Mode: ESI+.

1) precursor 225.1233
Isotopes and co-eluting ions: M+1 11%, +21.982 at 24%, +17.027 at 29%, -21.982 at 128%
[56.0498] 191 "C3H6N+ (loss of C8H11NO3)"
[69.0697] 240 "C5H9+ (loss of C6H8N2O3)"
[70.0651] 239 "C4H8N+ (loss of C7H9NO3)"
[84.0442] 779 "C4H6NO+ (loss of C7H11NO2)"
[84.9228] 188
[86.0965] 380 "C5H12N+ (loss of C6H5NO3)"
[95.0286] 173
[98.0600] 1000 "C5H8NO+ (loss of C6H9NO2)"
[111.0554] 821 "C5H7N2O+ (loss of C6H10O2)"
[112.0400] 163 "C5H6NO2+ (loss of C6H11NO)"
[121.0620] 170
[126.0546] 265 "C6H8NO2+ (loss of C5H9NO)"
[132.0359] 156
[151.1235] 171 "C9H15N2+ (loss of C2H2O3)"
[164.9191] 195
[197.1295] 600
[203.0169] 145
[225.1229] 470 "C11H17N2O3+ (precursor)"
Identity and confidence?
Composition C11H17N2O3+; not identified further. Estimated probability 1.00. RT = 8.2 min CE 50.

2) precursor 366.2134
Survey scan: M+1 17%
[51.0351] 134
[70.0652] 760 "C4H8N+"
[96.9468] 139
[110.0711] 1000 "C5H8N3+"
[156.0771] 315 "C6H10N3O2+"
[271.2892] 141
Annotation?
Ion C17H28N5O4+, likely [M+H]+ of C17H27N5O4; structure open. Estimated probability 0.94. RT = 8.2 min CE 50.
Candidates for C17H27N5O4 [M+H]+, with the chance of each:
- CC(C)CC(N)C(=O)N1CCCC1C(=O)NC(Cc1cnc[nH]1)C(=O)O 0.49
- CCC(C)C(N)C(=O)N1CCCC1C(=O)NC(Cc1cnc[nH]1)C(=O)O 0.06
- not listed 0.45

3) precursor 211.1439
[63.0595] 55
[70.0649] 624 "C4H8N+ (loss of C7H11NO2)"
[82.9449] 125
[84.0438] 62 "C4H6NO+ (loss of C7H13NO)"
[98.0600] 1000 "C5H8NO+ (loss of C6H11NO)"
[99.0597] 47
[111.0554] 99 "C5H7N2O+ (loss of C6H12O)"
[126.0550] 66 "C6H8NO2+ (loss of C5H11N)"
Identity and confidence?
Composition C11H19N2O2+; not identified further. Estimated probability 1.00. RT = 8.2 min CE 50.

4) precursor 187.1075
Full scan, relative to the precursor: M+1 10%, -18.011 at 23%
[70.0650] 1000 "C4H8N+ (loss of C4H7NO3)"
[85.0396] 75 "C3H5N2O+ (loss of C5H10O2)"
[170.1004] 62
Which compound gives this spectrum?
Ion C8H15N2O3+, likely [M+H]+ of C8H14N2O3; structure open. Estimated probability 0.96. RT = 8.2 min CE 50.
Candidates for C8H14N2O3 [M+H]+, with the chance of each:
- H-pro-ala-oh, CC(NC(=O)C1CCCN1)C(=O)O 0.09
- Alanyl-proline, CC(N)C(=O)N1CCCC1C(=O)O 0.05
- not listed 0.86

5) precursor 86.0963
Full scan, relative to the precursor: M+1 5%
[41.0385] 274 "C3H5+ (loss of C2H7N)"
[43.0541] 271 "C3H7+ (loss of C2H5N)"
[44.0494] 1000 "C2H6N+ (loss of C3H6)"
[57.0571] 48
[69.0333] 48
[69.0697] 312 "C5H9+ (loss of NH3)"
[86.0963] 992 "C5H12N+ (precursor)"
Identity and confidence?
Composition C5H12N+; not identified further. May be an in-source fragment. Estimated probability 1.00. RT = 8.2 min CE 50.

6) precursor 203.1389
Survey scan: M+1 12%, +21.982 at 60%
[84.0809] 667 "C5H10N+ (loss of C4H9NO3)"
[86.0965] 652 "C5H12N+ (loss of C4H7NO3)"
[89.1122] 233
[112.1123] 1000 "C7H14N+ (loss of C2H5NO3)"
[120.1542] 233
[129.1384] 304 "C7H17N2+ (loss of C2H2O3)"
Which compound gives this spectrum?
Composition C9H19N2O3+; not identified further. Estimated probability 0.99. RT = 8.2 min CE 50.

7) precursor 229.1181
[70.0650] 1000 "C4H8N+ (loss of C6H9NO4)"
Best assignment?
Ion C10H17N2O4+, likely [M+H]+ of C10H16N2O4; structure open. Likely class: Carboxylic acids and derivatives. Estimated probability 0.93. RT = 8.2 min CE 50.

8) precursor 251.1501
[56.0495] 284 "C3H6N+ (loss of C9H13N3O2)"
[74.0604] 139 "C3H8NO+ (loss of C9H11N3O)"
[82.0528] 169
[110.0713] 1000 "C5H8N3+ (loss of C7H11NO2)"
[166.0616] 156 "C7H8N3O2+ (loss of C5H11N)"
[178.1340] 402 "C10H16N3+ (loss of C2H3NO2)"
[251.1491] 271 "C12H19N4O2+ (precursor)"
Identity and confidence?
Composition C12H19N4O2+; not identified further. Estimated probability 1.00. RT = 8.2 min CE 50.
Candidates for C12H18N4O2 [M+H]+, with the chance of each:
- Cyclo(histidyl-leucyl), CC(C)CC1NC(=O)C(Cc2cnc[nH]2)NC1=O 0.26
- not listed 0.74

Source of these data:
Organism: Escherichia coli
Acquired on: Thermo Orbitrap Exploris 240
Material: culture supernatant
Strain: clinical isolate
Time: 2 h
Treatment: untreated growth control
Run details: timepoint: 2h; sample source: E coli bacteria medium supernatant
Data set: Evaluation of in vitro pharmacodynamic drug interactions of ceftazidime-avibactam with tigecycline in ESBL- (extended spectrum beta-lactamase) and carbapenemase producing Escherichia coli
